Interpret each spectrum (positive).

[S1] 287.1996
**LARGE** 85.0647 [C5H9O+], 251.1788 [C19H23+ (2 H2O lost)], 209.1320 [C16H17+ (C3H10O2 lost)]
**MEDIUM** 269.1891 [C19H25O+ (H2O lost)], 211.1476 [C16H19+ (C3H8O2 lost)], 169.1008 [C13H13+ (C6H14O2 lost)], 225.1636 [C17H21+ (C2H6O2 lost)]
**SMALL** 227.1784 [C17H23+ (C2H4O2 lost)], 175.0151, 183.1164 [C14H15+ (C5H12O2 lost)], 287.1979 [precursor], 185.1321 [C14H17+ (C5H10O2 lost)], 167.0849, 113.0594 [C6H9O2+ (C13H18 lost)], 143.0855 [C11H11+ (C8H16O2 lost)]
What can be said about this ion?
The ion is C19H27O2+. RT 5.0 min.

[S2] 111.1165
**LARGE** 83.0855 [C6H11+ (C2H4 lost)], 111.1166 [precursor]
**MEDIUM** 79.0180, 93.0698, 94.0286, 88.0041, 88.0230, 91.0540
**SMALL** 97.0093, 83.0603, 81.0700 [C6H9+ (C2H6 lost)]
Annotation?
The ion is C8H15+. RT 1.8 min.

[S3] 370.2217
**LARGE** 153.0907 [C9H13O2+]
**MEDIUM** 225.1482 [C13H21O3+ (C6H11NO3 lost)], 181.0856 [C10H13O3+ (C9H19NO3 lost)], 117.0544 [C5H9O3+], 321.1688 [C18H25O5+ (CH7NO lost)], 193.1585 [C13H21O+ (C6H11NO5 lost)], 293.1735 [C17H25O4+ (C2H7NO2 lost)], 195.1011 [C11H15O3+ (C8H17NO3 lost)], 353.1951 [C19H29O6+ (NH3 lost)], 269.1376 [C14H21O5+ (C5H11NO lost)]
**SMALL** 237.1114 [C13H17O4+ (C6H15NO2 lost)], 209.1166 [C12H17O3+ (C7H15NO3 lost)], 129.0543 [C6H9O3+], 201.1115 [C10H17O4+ (C9H15NO2 lost)], 137.0598 [C8H9O2+], 163.0752 [C10H11O2+]
What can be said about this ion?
Ion C19H32NO6+, likely [M+NH4]+ of C19H28O6; structure open. RT 4.7 min.

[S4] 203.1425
**LARGE** 133.0645 [C9H9O+ (C5H10 lost)], 203.1426 [precursor]
**MEDIUM** 185.1321 [C14H17+ (H2O lost)]
**SMALL** 119.0850 [C9H11+ (C5H8O lost)]
What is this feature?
The ion is C14H19O+. RT 3.8 min.

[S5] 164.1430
**LARGE** 164.1431 [precursor], 135.1039 [C9H13N+•]
**MEDIUM** 136.1117 [C9H14N+ (C2H4 lost)], 120.0805 [C8H10N+ (C3H8 lost)]
Which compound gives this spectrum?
Ion C11H18N+, likely [M+H]+ of C11H17N; structure open. Likely class: Benzene and substituted derivatives. RT 1.9 min.
Ranked candidates for C11H17N [M+H]+: 0.48 N,N-diethyl-3-methylaniline, CCN(CC)c1cccc(C)c1; 0.04 N,N-diethyl-4-methylaniline, CCN(CC)c1ccc(C)cc1; 0.48 none of these

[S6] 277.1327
**LARGE** 277.1328 [precursor]
**MEDIUM** 170.0597 [C11H8NO+ (C7H9N lost)], 249.1382 [C17H17N2+ (CO lost)]
**SMALL** 146.0598 [C9H8NO+ (C9H9N lost)], 160.0755 [C10H10NO+ (C8H7N lost)], 142.0648 [C10H8N+ (C8H9NO lost)], 259.2051, 91.0541 [C7H7+ (C11H10N2O lost)], 132.0807 [C9H10N+ (C9H7NO lost)], 118.0647 [C8H8N+ (C10H9NO lost)], 115.0541 [C9H7+ (C9H10N2O lost)], 144.0804 [C10H10N+ (C8H7NO lost)], 172.0756 [C11H10NO+ (C7H7N lost)], 259.1220 [C18H15N2+ (H2O lost)], 171.0683
Annotation?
The ion is C18H17N2O+. RT 5.1 min.

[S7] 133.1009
**LARGE** 105.0697 [C8H9+ (C2H4 lost)], 133.1009 [precursor], 91.0541 [C7H7+ (C3H6 lost)]
**SMALL** 131.0853
Identity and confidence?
The ion is C10H13+. RT 2.9 min.

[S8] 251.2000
**LARGE** 251.1999 [precursor], 137.0958 [C9H13O+ (C7H14O lost)], 233.1895 [C16H25O+ (H2O lost)], 95.0853 [C7H11+ (C9H16O2 lost)]
**MEDIUM** 215.1791 [C16H23+ (2 H2O lost)], 191.1427, 175.1478 [C13H19+ (C3H8O2 lost)], 121.1009 [C9H13+ (C7H14O2 lost)], 113.0958 [C7H13O+ (C9H14O lost)]
**SMALL** 155.1063, 173.1323 [C13H17+ (C3H10O2 lost)], 119.0853 [C9H11+ (C7H16O2 lost)], 189.1633 [C14H21+ (C2H6O2 lost)], 191.1789 [C14H23+ (C2H4O2 lost)], 109.1009 [C8H13+ (C8H14O2 lost)], 177.1271 [C12H17O+ (C4H10O lost)], 159.1166, 133.1007 [C10H13+ (C6H14O2 lost)]
What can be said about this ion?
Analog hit: 5-hydroxyculmorin | CC1(C)C(O)CCC2(C)C3C(O)CC2(C)C(O)C31 | [M+H-H2O]+ | delta +14.0157 | +CH2. Ion formula C16H27O2+. Most simply one more CH2 (methylated form or homolog), position undetermined. The formula is firmer than the structure. RT 4.9 min.

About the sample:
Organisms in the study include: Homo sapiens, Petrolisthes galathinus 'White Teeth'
MS platform: Q Exactive
Method: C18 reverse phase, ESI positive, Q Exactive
Extract: methanol-water (1:1)
Dataset: phase2 1000 teeth
